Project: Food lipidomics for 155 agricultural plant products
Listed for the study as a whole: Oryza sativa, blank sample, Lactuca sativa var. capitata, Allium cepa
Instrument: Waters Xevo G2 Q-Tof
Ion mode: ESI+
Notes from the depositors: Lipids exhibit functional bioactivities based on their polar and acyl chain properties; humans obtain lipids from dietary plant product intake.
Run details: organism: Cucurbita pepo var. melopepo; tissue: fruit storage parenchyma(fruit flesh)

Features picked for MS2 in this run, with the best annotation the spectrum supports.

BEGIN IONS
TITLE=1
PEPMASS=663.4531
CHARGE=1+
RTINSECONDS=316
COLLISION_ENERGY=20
307.2422 18
327.0740 16
383.1189 21
383.1331 65
439.2050 52 C26H32O4P+
440.2077 25
495.2393 51
495.2634 100 C30H40O4P+
496.2636 41
496.2924 9
498.2843 8
551.3235 71 C34H48O4P+
552.3127 8
552.3446 12
607.3759 67
607.4058 25
608.3965 35
663.4533 22 C42H64O4P+ (precursor)
END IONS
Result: The ion is C42H64O4P+.
Chance of each structure for C42H63O4P [M+H]+: Tris(2,4-di-tert-butylphenyl)phosphate, CC(C)(C)c1ccc(OP(=O)(Oc2ccc(C(C)(C)C)cc2C(C)(C)C)Oc2ccc(C(C)(C)C)cc2C(C)(C)C)c(C(C)(C)C)c1 0.43; tris(2,6-ditert-butylphenyl) phosphate, CC(C)(C)c1cccc(C(C)(C)C)c1OP(=O)(Oc1c(C(C)(C)C)cccc1C(C)(C)C)Oc1c(C(C)(C)C)cccc1C(C)(C)C 0.04; not listed 0.53

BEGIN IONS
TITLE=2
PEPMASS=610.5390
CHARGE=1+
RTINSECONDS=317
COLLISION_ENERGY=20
107.0850 3
109.1016 10 C8H13+
121.1012 4
123.1171 7 C9H15+
133.1015 3
137.1247 4
239.2373 4
245.2270 3
263.2350 4 C18H31O+
313.2732 66 C19H37O3+
314.2724 15
315.2856 3
337.2725 50 C21H37O3+
338.2750 13
575.4344 3
575.5031 100 C37H67O4+
576.5058 38
577.5113 11
END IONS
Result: DG 16:0_18:2, C37H68O5, [M+NH4]+; diacylglycerol by its class-specific fragments.

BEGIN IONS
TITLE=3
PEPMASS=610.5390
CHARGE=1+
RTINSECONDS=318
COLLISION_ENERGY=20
109.1024 11 C8H13+
121.1029 3
123.1172 6 C9H15+
133.1025 2
135.1148 2
137.1333 3
239.2332 6
263.2370 5 C18H31O+
313.2732 54 C19H37O3+
314.2738 10
337.2740 34 C21H37O3+
338.2759 9
575.5010 100 C37H67O4+
576.5067 43
577.5087 9
END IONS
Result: Level 3: DG 16:0_18:2 | C37H68O5 | [M+NH4]+. Double-bond positions are not determined.

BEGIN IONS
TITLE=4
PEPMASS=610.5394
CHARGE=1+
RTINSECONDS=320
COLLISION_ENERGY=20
109.1019 7 C8H13+
123.1175 4 C9H15+
135.1184 2
137.1318 3
161.1321 2
239.2374 3
245.2269 4
263.2411 4
313.2728 37 C19H37O3+
314.2753 8
337.2720 21 C21H37O3+
338.2744 4
575.5029 100 C37H67O4+
576.5072 45
577.5077 9
END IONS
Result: [M+NH4]+ of DG 16:0_18:2, C37H68O5 (rule-based lipid annotation).

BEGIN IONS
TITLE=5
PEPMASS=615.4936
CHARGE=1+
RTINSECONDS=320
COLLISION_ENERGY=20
122.1072 1
138.1311 1
150.1128 1
164.1602 1
175.1331 1 C9H19O3+
183.1076 1
205.1892 1
265.2414 2
315.2890 1 C19H39O3+
316.2705 1
358.0779 1
359.2703 1
426.3529 1
492.3368 1
555.9821 1
579.4993 6
579.5440 1
615.4968 100 C37H68NaO5+ (precursor)
END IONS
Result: Ion formula probably C37H68NaO5+.

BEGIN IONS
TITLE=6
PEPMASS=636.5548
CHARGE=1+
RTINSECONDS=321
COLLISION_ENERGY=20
110.1111 5
111.1176 5 C8H15+
135.1163 9 C10H15+
149.1336 5 C11H17+
263.2392 7 C18H31O+
337.2739 100 C21H37O3+
338.2632 7
339.2766 51
339.2921 76
340.2798 13
340.2975 28
341.2927 9
499.4915 14 C35H63O+
601.5125 64
601.5495 6
602.5166 12
602.5438 7
619.5172 8
END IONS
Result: The ion is C39H74NO5+.

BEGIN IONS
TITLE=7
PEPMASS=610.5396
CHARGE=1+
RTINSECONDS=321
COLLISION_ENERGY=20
107.0859 3
109.1021 8 C8H13+
123.1171 4
133.1057 3
135.1176 2
239.2383 3
245.2274 2
263.2289 2
263.2451 2
313.2727 36 C19H37O3+
314.2755 8
337.2723 18 C21H37O3+
338.2676 5 C20H36NO3+
575.5042 100 C37H67O4+
576.5052 41
577.5114 9
END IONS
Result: Lipid: DG 16:0_18:2 (C37H68O5, [M+NH4]+). Chain lengths come from the fragments; sn-positions and double-bond positions are open.

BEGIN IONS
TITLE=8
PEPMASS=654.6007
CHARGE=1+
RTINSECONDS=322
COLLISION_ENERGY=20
119.0851 5 C9H11+
245.2288 7 C18H29+
262.2574 42
263.2507 9
280.2623 33 C18H34NO+
280.2818 9
281.2660 12
298.2525 11 C21H32N+
298.2767 10 C18H36NO2+
618.5775 20 C40H76NO3+
619.5660 6 C40H75O4+
619.5942 7
620.6191 4
621.9912 4
636.5926 100 C40H78NO4+
637.5942 45
638.6185 7
654.5984 32 C40H80NO5+ (precursor)
END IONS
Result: Ion C40H80NO5+, likely [M+H]+ of C40H79NO5; structure open.

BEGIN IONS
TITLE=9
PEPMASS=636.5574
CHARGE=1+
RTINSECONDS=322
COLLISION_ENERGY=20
109.0969 10
109.1018 10 C8H13+
121.1024 7 C9H13+
123.1184 7 C9H15+
135.1167 20 C10H15+
205.1994 11
263.2310 18
337.2653 25
337.2805 19
337.2912 13 C25H37+
339.1203 8
339.2889 82 C21H39O3+
340.2829 10 C20H38NO3+
340.3038 7
590.3860 13
601.5209 100 C39H69O4+
602.5256 37
603.5402 14
END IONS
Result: Ion C39H74NO5+, likely [M+NH4]+ of C39H70O5; structure open.

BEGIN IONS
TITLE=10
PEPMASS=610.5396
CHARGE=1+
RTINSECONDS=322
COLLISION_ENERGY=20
109.0996 3
109.1067 3
123.1196 2
147.1217 3
151.1183 3
161.1343 3
239.2401 4
263.2220 2
313.2706 37 C19H37O3+
314.2677 4 C18H36NO3+
337.2640 8
337.2791 11
338.2678 2
338.2814 2
575.5015 100 C37H67O4+
576.5062 39
577.5062 8
578.5284 2
END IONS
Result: Ion C37H72NO5+, likely [M+NH4]+ of C37H68O5; structure open.

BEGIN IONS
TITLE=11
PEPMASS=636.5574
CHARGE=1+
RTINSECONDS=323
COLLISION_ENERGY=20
121.0988 5
123.1165 8 C9H15+
125.0901 4
135.1154 4
149.1328 4 C11H17+
289.2687 4
335.2556 4 C21H35O3+
337.2697 21
337.2880 4
338.2750 9
339.2672 7 C24H35O+
339.2888 42 C21H39O3+
339.3041 12 C25H39+
340.2853 10 C20H38NO3+
341.3104 5
601.5190 100 C39H69O4+
602.5186 45 C38H68NO4+
603.5192 6
END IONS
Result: The ion is C39H74NO5+.

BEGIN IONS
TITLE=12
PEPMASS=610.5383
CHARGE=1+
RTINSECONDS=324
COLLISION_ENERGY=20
109.1014 7 C8H13+
123.1159 7 C9H15+
135.1230 2
154.1257 2
246.2476 3
258.2444 8 C15H32NO2+
261.2031 3
263.2433 5
313.2640 39
313.2810 20
314.2798 3
337.2705 18 C21H37O3+
337.2926 3
338.2696 2
339.2680 3
575.5020 100 C37H67O4+
576.5037 39
577.5163 11
END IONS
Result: The ion is C37H72NO5+. Class: Glycerolipids.

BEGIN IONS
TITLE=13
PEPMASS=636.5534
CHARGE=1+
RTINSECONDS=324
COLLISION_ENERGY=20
109.1074 7
111.1152 8
119.0795 5
121.0986 7
135.1174 11 C10H15+
265.2515 7 C18H33O+
335.2563 21 C21H35O3+
337.2717 33 C21H37O3+
338.2749 12
339.2913 39 C21H39O3+
340.2913 9
341.2914 6
341.3082 19
590.1881 5
601.5213 100 C39H69O4+
602.5178 47 C38H68NO4+
603.5034 7
619.5326 5 C39H71O5+
END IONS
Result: The ion is C39H74NO5+.

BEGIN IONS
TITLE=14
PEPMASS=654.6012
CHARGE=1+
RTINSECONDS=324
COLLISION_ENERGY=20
135.1168 5 C10H15+
136.1188 5
245.2244 6 C18H29+
262.2519 33 C18H32N+
263.2183 11
263.2502 7
280.2613 36 C18H34NO+
281.2665 7
298.2766 10 C18H36NO2+
356.3494 6 C22H46NO2+
588.5551 5 C35H74NO5+
618.5734 25
619.5829 9
636.5957 100 C40H78NO4+
637.5740 13 C40H77O5+
637.5995 34
638.5635 9
638.6070 6
END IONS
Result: Ion C40H80NO5+, likely [M+H]+ of C40H79NO5; structure open.

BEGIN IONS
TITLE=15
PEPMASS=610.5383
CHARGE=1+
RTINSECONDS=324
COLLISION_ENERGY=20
109.0979 14
121.0936 4
123.1200 3
125.1344 2
165.1661 3
257.2384 2
263.2285 3
263.2405 5
313.2740 19 C19H37O3+
314.2806 9
337.2640 12
338.2766 3
341.0191 2
355.0819 3
575.5047 100 C37H67O4+
576.5035 23 C36H66NO4+
578.5261 2
END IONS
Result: The ion is C37H72NO5+. Class: Glycerolipids.

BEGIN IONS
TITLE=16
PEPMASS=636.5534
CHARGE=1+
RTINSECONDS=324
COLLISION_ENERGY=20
107.0839 14 C8H11+
109.1035 8
121.0959 9
133.0992 12
135.1207 10
147.1244 12
261.2224 18 C18H29O+
279.2057 10
335.2590 37 C21H35O3+
337.2705 33 C21H37O3+
339.2772 10
339.2896 28 C21H39O3+
341.2946 33
341.3124 16
342.3077 9
601.5145 100 C39H69O4+
602.5231 52
603.5190 12
END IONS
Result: The ion is C39H74NO5+.

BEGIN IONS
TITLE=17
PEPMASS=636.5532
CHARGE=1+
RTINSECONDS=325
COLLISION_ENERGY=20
109.1036 7
123.1140 9
135.1161 8 C10H15+
139.1129 11 C9H15O+
147.1138 8
149.1318 10 C11H17+
261.2177 8
335.2539 71
336.2531 13 C20H34NO3+
337.2758 15 C21H37O3+
339.2832 16
340.2933 8
341.3022 94 C21H41O3+
342.2911 7
342.3089 21
601.5159 100 C39H69O4+
602.5238 45
603.5239 14
END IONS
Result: Level 3: DG 18:0_18:3 | C39H70O5 | [M+NH4]+. Chain lengths come from the fragments; sn-positions and double-bond positions are open.

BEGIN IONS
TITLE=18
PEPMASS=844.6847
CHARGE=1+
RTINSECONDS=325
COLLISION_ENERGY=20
262.2314 6
262.2532 20 C18H32N+
263.2379 5 C18H31O+
280.2443 10
280.2640 17 C18H34NO+
281.2462 6 C18H33O2+
281.2666 7
298.2710 11
628.6077 4
646.6144 17 C42H80NO3+
664.6198 77 C42H82NO4+
664.6493 21
665.6254 43 C46H81O2+
666.6227 4
666.6433 7 C42H84NO4+
682.6339 100 C42H84NO5+
683.6398 57 C46H83O3+
684.6509 11 C42H86NO5+
END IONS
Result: Ion C48H94NO10+, likely [M+H]+ of C48H93NO10; structure open.

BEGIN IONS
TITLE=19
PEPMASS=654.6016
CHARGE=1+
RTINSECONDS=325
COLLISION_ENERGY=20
110.0566 4
119.0832 5
262.2469 25
262.2629 9
263.2501 6
280.2612 35 C18H34NO+
281.2682 5
298.2753 14 C18H36NO2+
398.3574 5
452.4086 4 C28H54NO3+
600.5592 9 C36H74NO5+
618.5736 11
618.5989 8
619.5814 8
636.5934 100 C40H78NO4+
637.5959 41
638.5810 5
654.6074 30 C40H80NO5+ (precursor)
END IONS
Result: Ion C40H80NO5+, likely [M+H]+ of C40H79NO5; structure open.

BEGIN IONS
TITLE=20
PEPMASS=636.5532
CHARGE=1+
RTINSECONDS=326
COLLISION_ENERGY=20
121.1025 10 C9H13+
123.1160 10 C9H15+
133.1014 7 C10H13+
135.1162 9 C10H15+
149.1335 8 C11H17+
177.1652 7 C13H21+
201.1720 9
261.2266 12
335.2587 84 C21H35O3+
336.2622 30
337.2727 13 C21H37O3+
339.2828 16
341.3047 100 C21H41O3+
342.3074 31
601.5156 96 C39H69O4+
602.5022 8
602.5267 30
603.5190 8
END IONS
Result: diacylglycerol; DG 18:0_18:3; C39H70O5; [M+NH4]+. Double-bond positions are not determined.

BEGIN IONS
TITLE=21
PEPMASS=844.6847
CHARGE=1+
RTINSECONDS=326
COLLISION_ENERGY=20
245.2245 4
262.2521 19 C18H32N+
263.2399 5
280.2615 24 C18H34NO+
298.2704 6
298.2842 3
384.3801 3
628.6060 2
646.6058 17
647.5762 3
647.6236 5
664.6210 92 C42H82NO4+
665.6235 40
666.6124 3
666.6382 6 C42H84NO4+
682.6317 100 C42H84NO5+
683.6354 43
684.6364 12
END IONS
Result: Ion C48H94NO10+, likely [M+H]+ of C48H93NO10; structure open.

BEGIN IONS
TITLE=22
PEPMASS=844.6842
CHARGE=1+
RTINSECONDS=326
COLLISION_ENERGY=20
262.2525 22 C18H32N+
263.2324 4
263.2518 5
280.2627 25 C18H34NO+
281.2652 3
298.2739 13 C18H36NO2+
384.3550 3
384.3864 6 C24H50NO2+
628.5981 3
646.6120 19 C42H80NO3+
647.6175 7
664.6223 86 C42H82NO4+
665.6226 39 C46H81O2+
666.6290 6
682.6321 100 C42H84NO5+
683.6336 47
684.6364 12
844.6839 4 C48H94NO10+ (precursor)
END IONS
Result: Ion C48H94NO10+, likely [M+H]+ of C48H93NO10; structure open.

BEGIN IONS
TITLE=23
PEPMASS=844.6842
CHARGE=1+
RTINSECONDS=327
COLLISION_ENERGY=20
245.2240 3
262.2512 23 C18H32N+
263.2360 8 C18H31O+
280.2633 22 C18H34NO+
281.2652 4
298.2727 12 C18H36NO2+
316.2828 2
384.3776 5
385.3833 2
646.6113 18 C42H80NO3+
647.6223 10
664.6221 83 C42H82NO4+
665.6242 43 C46H81O2+
666.6031 2
666.6341 7 C42H84NO4+
682.6318 100 C42H84NO5+
683.6353 49
684.6416 13
END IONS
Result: Ion C48H94NO10+, likely [M+H]+ of C48H93NO10; structure open.

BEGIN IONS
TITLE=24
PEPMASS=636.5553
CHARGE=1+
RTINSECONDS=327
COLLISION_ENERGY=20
107.0847 7 C8H11+
109.1001 7 C8H13+
121.0971 7
135.1207 6
149.1333 12 C11H17+
173.1251 6
243.2018 10
261.2205 24 C18H29O+
285.2760 7 C18H37O2+
335.2552 95 C21H35O3+
336.2604 21
339.2854 11
341.3033 100 C21H41O3+
342.3092 25
601.5018 63
601.5371 28
602.5165 27 C38H68NO4+
602.5460 6
END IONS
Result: The ion is C39H74NO5+.

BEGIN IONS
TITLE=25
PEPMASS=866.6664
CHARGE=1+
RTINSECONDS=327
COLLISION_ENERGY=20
273.1604 1
285.2501 1
500.3106 1
536.4731 1
654.1846 1
712.4987 1 C37H71NNaO10+
768.6740 1
842.9685 1
866.6630 100 C48H93NNaO10+ (precursor)
END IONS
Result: [M+Na]+ of HexCer 42:1;O4, C48H93NO10. Another ion of the same compound would help confirm this.

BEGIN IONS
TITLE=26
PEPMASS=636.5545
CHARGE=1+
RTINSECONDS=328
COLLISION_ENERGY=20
119.0844 6 C9H11+
121.1028 12 C9H13+
133.1014 8 C10H13+
135.1149 8
135.1207 5
163.1474 5 C12H19+
243.2064 10
261.2195 22 C18H29O+
333.0988 6
335.2555 99 C21H35O3+
336.2628 15
341.3022 100 C21H41O3+
342.3069 21
527.5049 4 C33H67O4+
601.5145 64 C39H69O4+
602.5245 20
603.5305 5
619.5195 7
END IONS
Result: Level 3: DG 18:0_18:3 | C39H70O5 | [M+NH4]+.

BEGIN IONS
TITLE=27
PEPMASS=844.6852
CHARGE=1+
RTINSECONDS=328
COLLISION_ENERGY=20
245.2259 4
262.2523 20 C18H32N+
263.2306 2
263.2442 8
280.2625 21 C18H34NO+
281.2682 4
298.2721 12 C18H36NO2+
384.3775 5
628.5912 2
646.6089 18 C42H80NO3+
647.5952 3
647.6203 6
664.6203 91 C42H82NO4+
665.6255 46 C46H81O2+
666.6252 11
682.6323 100 C42H84NO5+
683.6334 52 C46H83O3+
684.6407 11
END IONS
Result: Ion C48H94NO10+, likely [M+H]+ of C48H93NO10; structure open. Class: Sphingolipids.

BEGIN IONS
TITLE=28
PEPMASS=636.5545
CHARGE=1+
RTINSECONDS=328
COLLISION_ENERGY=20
109.0988 11
119.0852 9 C9H11+
123.1192 5
135.1199 7
147.1177 6 C11H15+
169.8375 5
243.2101 6 C18H27+
261.2189 25 C18H29O+
317.2612 5
335.2543 70
336.2575 13
337.2495 5 C24H33O+
337.2690 6
341.3035 100 C21H41O3+
342.3016 28 C20H40NO3+
601.5190 87 C39H69O4+
602.5180 37 C38H68NO4+
603.5280 5
END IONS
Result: The ion is C39H74NO5+.

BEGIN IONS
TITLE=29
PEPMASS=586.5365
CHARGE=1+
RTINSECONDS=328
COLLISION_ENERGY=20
109.1034 6
239.2374 2
257.2489 2
313.2707 100 C19H37O3+
314.2797 21
314.3148 3
551.4745 11
551.5082 25 C35H67O4+
552.4689 2
552.4949 5 C34H66NO4+
552.5160 11
END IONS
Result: Lipid: DG 16:0_16:0 (C35H68O5, [M+NH4]+). Branching and the place of the chain on the backbone are not determined.
